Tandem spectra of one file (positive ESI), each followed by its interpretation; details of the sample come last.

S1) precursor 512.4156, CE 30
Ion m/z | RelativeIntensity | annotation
88.112 | 346 | 
89.059 | 999 | C4H9O2+
92.065 | 189 | 
99.920 | 152 | 
108.951 | 154 | 
133.086 | 986 | C6H13O3+
177.114 | 204 | C11H15NO+•
256.264 | 154 | C16H34NO+
327.201 | 341 | C14H31O8+
496.342 | 144 | 
Assignment: Ion formula C26H58NO8+; adduct and structure open. Class: Organooxygen compounds. RT = 20.8 min

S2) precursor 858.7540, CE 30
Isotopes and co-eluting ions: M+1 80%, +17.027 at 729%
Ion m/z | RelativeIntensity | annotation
95.085 | 480 | C7H11+
109.101 | 371 | C8H13+
121.101 | 227 | C9H13+
135.117 | 295 | C10H15+
250.252 | 287 | 
325.275 | 351 | C23H35N+•
563.503 | 524 | C36H67O4+
573.488 | 999 | C37H65O4+
575.503 | 643 | C37H67O4+
585.490 | 228 | 
Assignment: Ion formula C54H100NO6+; adduct and structure open. Class: Glycerolipids. RT = 20.8 min

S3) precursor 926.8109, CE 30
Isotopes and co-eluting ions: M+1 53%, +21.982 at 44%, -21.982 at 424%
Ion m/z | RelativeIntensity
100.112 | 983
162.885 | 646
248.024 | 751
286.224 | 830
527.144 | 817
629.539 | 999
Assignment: No confident match or formula. RT = 20.8 min

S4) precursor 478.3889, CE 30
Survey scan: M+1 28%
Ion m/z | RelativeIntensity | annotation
88.112 | 999 | C5H14N+
Assignment: Ion formula C29H52NO4+; adduct and structure open. RT = 20.7 min

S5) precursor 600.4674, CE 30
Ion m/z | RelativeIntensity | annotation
88.112 | 206 | 
89.060 | 999 | C4H9O2+
102.128 | 207 | 
133.086 | 947 | C6H13O3+
139.004 | 125 | 
177.112 | 192 | C8H17O4+
341.955 | 139 | 
Assignment: Ion formula C30H66NO10+; adduct and structure open. Class: Organooxygen compounds. RT = 20.7 min

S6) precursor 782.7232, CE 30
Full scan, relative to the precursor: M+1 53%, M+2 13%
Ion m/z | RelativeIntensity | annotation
83.085 | 47 | C6H11+
95.085 | 96 | C7H11+
97.101 | 50 | C7H13+
109.101 | 67 | C8H13+
111.116 | 54 | C8H15+
123.117 | 55 | C9H15+
495.440 | 69 | C31H59O4+
523.472 | 999 | C33H63O4+
524.476 | 75 | 
551.504 | 68 | 
Assignment: [M+NH4]+ of TG 45:0, C48H92O6 (rule-based lipid annotation). RT = 20.7 min

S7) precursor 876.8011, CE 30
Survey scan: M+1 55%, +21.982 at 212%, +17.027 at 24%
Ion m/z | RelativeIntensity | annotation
95.085 | 685 | C7H11+
97.101 | 588 | C7H13+
250.251 | 626 | 
272.138 | 421 | 
333.763 | 400 | 
575.501 | 999 | C37H67O4+
576.497 | 684 | C36H66NO4+
577.504 | 606 | C36H67NO4+•
578.513 | 664 | C36H68NO4+
588.502 | 456 | 
Assignment: Ion formula C55H106NO6+; adduct and structure open. RT = 20.7 min

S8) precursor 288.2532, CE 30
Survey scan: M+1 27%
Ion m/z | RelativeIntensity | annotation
88.076 | 385 | C4H10NO+
88.988 | 122 | 
106.086 | 999 | C4H12NO2+
227.201 | 333 | C14H27O2+ (C2H7NO lost)
288.253 | 220 | C16H34NO3+ precursor
Assignment: Lauryl diethanolamide, CCCCCCCCCCCC(=O)N(CCO)CCO or a close isomer (C16H33NO3, [M+H]+). Class: Fatty Acyls. RT = 20.8 min.
Candidates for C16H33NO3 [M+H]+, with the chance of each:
Lauryl diethanolamide, CCCCCCCCCCCC(=O)N(CCO)CCO 16%
not listed 84%

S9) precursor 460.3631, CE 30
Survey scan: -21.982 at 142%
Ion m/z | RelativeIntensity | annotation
88.112 | 999 | 
102.127 | 813 | 
119.085 | 325 | C9H11+
159.066 | 722 | C7H11O4+
160.882 | 144 | 
198.155 | 150 | 
199.901 | 134 | 
383.315 | 480 | C23H43O4+ (C2H7NO2 lost)
420.494 | 179 | 
Assignment: Ion formula C25H50NO6+; adduct and structure open. RT = 20.7 min

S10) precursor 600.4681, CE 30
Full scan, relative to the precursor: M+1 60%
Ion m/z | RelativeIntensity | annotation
88.112 | 359 | 
89.059 | 999 | C4H9O2+
102.128 | 264 | 
133.086 | 902 | C6H13O3+
177.112 | 415 | C8H17O4+
Assignment: Ion formula C30H66NO10+; adduct and structure open. Class: Organooxygen compounds. RT = 20.8 min

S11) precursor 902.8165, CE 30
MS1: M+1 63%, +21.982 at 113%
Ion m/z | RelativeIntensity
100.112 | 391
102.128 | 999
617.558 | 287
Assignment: Ion formula C57H108NO6+; adduct and structure open. Class: Glycerolipids. RT = 20.7 min

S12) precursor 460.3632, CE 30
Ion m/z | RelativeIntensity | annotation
88.112 | 999 | 
102.128 | 757 | 
119.086 | 264 | C9H11+
159.065 | 712 | C7H11O4+
187.824 | 220 | 
260.127 | 173 | 
383.316 | 420 | C23H43O4+ (C2H7NO2 lost)
Assignment: Ion formula C25H50NO6+; adduct and structure open. RT = 20.8 min

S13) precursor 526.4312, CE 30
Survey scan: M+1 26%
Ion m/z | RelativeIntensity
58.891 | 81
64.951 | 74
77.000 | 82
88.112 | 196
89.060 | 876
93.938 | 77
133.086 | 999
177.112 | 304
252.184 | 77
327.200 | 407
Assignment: C27H60NO8+; most likely C27H56O8 as [M+NH4]+. No structure assigned. Class: Organooxygen compounds. RT = 20.7 min.
Candidates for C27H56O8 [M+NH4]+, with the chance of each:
CCCCCCCCCCCCCOCCOCCOCCOCCOCCOCCOCCO 19%
CCCCCCCCCCCC(C)OCCOCCOCCOCCOCCOCCOCCO (in silico) 10%
not listed 71%

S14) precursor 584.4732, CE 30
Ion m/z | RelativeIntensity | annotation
88.112 | 265 | 
89.060 | 729 | C4H9O2+
133.085 | 999 | C6H13O3+
163.953 | 113 | 
177.112 | 276 | C8H17O4+
222.953 | 115 | 
252.935 | 150 | 
371.229 | 189 | 
Assignment: Ion formula C30H66NO9+; adduct and structure open. Class: Organooxygen compounds. RT = 20.8 min

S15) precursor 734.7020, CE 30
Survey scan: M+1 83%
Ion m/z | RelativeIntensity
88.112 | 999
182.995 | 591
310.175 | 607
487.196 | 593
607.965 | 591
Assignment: Unassigned. RT = 20.7 min

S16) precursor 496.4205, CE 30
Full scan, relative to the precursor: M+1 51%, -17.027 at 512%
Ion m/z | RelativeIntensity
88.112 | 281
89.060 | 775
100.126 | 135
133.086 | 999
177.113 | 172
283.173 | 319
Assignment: Ion formula C26H58NO7+; adduct and structure open. RT = 20.7 min

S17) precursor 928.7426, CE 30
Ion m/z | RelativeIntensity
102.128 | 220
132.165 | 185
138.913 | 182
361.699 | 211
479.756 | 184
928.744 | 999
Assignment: Not annotated. RT = 20.7 min

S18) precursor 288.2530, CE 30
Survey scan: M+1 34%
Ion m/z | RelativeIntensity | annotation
88.076 | 432 | C4H10NO+
88.111 | 117 | C5H14N+
106.086 | 999 | C4H12NO2+
227.202 | 187 | 
252.208 | 95 | 
288.252 | 166 | C16H34NO3+ precursor
Assignment: Lauryl diethanolamide, CCCCCCCCCCCC(=O)N(CCO)CCO or a close isomer (C16H33NO3, [M+H]+). Class: Fatty Acyls. RT = 20.7 min.
Candidates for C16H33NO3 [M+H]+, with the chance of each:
Lauryl diethanolamide, CCCCCCCCCCCC(=O)N(CCO)CCO 16%
not listed 84%

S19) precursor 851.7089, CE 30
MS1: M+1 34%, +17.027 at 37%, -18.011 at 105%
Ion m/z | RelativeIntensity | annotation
95.086 | 30 | C7H11+
138.008 | 35 | 
150.949 | 34 | 
235.097 | 34 | C13H15O4+
525.497 | 40 | 
561.487 | 61 | C36H65O4+
571.470 | 38 | 
851.708 | 999 | C53H96NaO6+ precursor
Assignment: Best ion formula, uncertain: C53H96NaO6+. RT = 20.8 min

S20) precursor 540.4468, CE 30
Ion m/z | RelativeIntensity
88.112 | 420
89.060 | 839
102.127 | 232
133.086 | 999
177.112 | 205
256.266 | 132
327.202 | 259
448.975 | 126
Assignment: Ion formula C28H62NO8+; adduct and structure open. Class: Organooxygen compounds. RT = 20.8 min

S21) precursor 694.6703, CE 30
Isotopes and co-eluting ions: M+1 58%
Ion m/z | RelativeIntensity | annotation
83.085 | 522 | C6H11+
85.101 | 473 | C6H13+
88.112 | 371 | 
97.101 | 999 | C7H13+
105.146 | 283 | 
111.117 | 791 | C8H15+
125.133 | 330 | C9H17+
188.846 | 284 | 
237.220 | 308 | C16H29O+
617.624 | 777 | C42H81O2+ (C2H7NO2 lost)
Assignment: Best ion formula, uncertain: C44H88NO4+. RT = 20.8 min

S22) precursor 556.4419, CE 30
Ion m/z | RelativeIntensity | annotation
88.112 | 278 | 
89.060 | 999 | C4H9O2+
102.128 | 287 | 
130.075 | 106 | 
133.086 | 860 | C6H13O3+
149.178 | 113 | 
177.112 | 214 | C8H17O4+
183.181 | 130 | 
371.228 | 139 | C16H35O9+
461.176 | 102 | 
Assignment: Ion formula C28H62NO9+; adduct and structure open. Class: Organooxygen compounds. RT = 20.7 min

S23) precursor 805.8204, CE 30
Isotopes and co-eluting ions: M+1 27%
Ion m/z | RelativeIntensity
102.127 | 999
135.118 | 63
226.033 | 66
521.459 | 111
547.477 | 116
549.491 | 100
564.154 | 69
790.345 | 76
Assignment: Unassigned. RT = 20.8 min

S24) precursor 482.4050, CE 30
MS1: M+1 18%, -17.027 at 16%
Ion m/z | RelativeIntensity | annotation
88.112 | 158 | 
89.060 | 999 | 
91.113 | 90 | 
102.128 | 212 | 
133.086 | 792 | 
177.112 | 269 | 
205.923 | 87 | 
239.151 | 101 | 
283.175 | 460 | C12H27O7+
415.441 | 93 | 
Assignment: Ion formula C25H56NO7+; adduct and structure open. Class: Organooxygen compounds. RT = 20.8 min

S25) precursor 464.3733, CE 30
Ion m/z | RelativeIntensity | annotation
65.043 | 97 | 
74.096 | 999 | C4H12N+
88.112 | 452 | C5H14N+
102.128 | 236 | C6H16N+
Assignment: Ion formula C28H50NO4+; adduct and structure open. RT = 20.7 min

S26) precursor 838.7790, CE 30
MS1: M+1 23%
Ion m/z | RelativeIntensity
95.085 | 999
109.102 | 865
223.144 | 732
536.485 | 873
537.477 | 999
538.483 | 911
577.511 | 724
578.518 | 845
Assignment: Not annotated. RT = 20.8 min

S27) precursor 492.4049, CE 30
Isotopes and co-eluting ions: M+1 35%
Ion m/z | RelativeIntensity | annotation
88.112 | 47 | C5H14N+
102.128 | 999 | C6H16N+
103.132 | 22 | 
Assignment: Best ion formula, uncertain: C30H54NO4+. RT = 20.8 min

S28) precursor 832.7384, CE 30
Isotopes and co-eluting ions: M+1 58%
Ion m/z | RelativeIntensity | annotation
95.085 | 454 | C7H11+
97.101 | 206 | C7H13+
109.101 | 316 | C8H13+
121.101 | 329 | C9H13+
135.117 | 304 | C10H15+
547.471 | 371 | C35H63O4+
548.475 | 999 | 
549.479 | 919 | 
576.507 | 433 | 
577.511 | 574 | 
Assignment: triacylglycerol; TG 49:3; C52H94O6; [M+NH4]+. RT = 20.7 min

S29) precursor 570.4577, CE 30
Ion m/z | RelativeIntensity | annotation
88.112 | 154 | 
89.060 | 978 | C4H9O2+
133.086 | 999 | C6H13O3+
177.112 | 365 | C8H17O4+
195.854 | 81 | 
329.056 | 87 | 
365.189 | 78 | 
371.228 | 157 | C16H35O9+
502.209 | 76 | 
Assignment: C29H64NO9+; most likely C29H60O9 as [M+NH4]+. No structure assigned. Class: Organooxygen compounds. RT = 20.7 min.
Candidates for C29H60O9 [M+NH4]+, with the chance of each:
CCCCCCCCCCCC(C)OCCOCCOCCOCCOCCOCCOCCOCCO 26%
CCCCCCCCCCCCCOCCOCCOCCOCCOCCOCCOCCOCCO 14%
CCCCCCCCCCC(CC)OCCOCCOCCOCCOCCOCCOCCOCCO (in silico) 4%
CCCCCCC(CCCCCC)OCCOCCOCCOCCOCCOCCOCCOCCO (in silico) 3%
not listed 53%

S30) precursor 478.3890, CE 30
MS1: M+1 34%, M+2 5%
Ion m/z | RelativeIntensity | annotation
88.112 | 999 | C5H14N+
102.128 | 26 | 
Assignment: Ion formula C29H52NO4+; adduct and structure open. Class: Steroids and steroid derivatives. RT = 20.8 min

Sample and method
Organism or sample type: Caenorhabditis elegans
Mass spectrometer: Thermo Orbitrap ID-X Tribrid
Genotype: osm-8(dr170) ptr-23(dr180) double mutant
Time: day 1 adult
Method: positive mode lipidomics, C18
Medium: NGM plates with OP50, 51 mM NaCl
Material: whole worms (day 1 adults)
Sample: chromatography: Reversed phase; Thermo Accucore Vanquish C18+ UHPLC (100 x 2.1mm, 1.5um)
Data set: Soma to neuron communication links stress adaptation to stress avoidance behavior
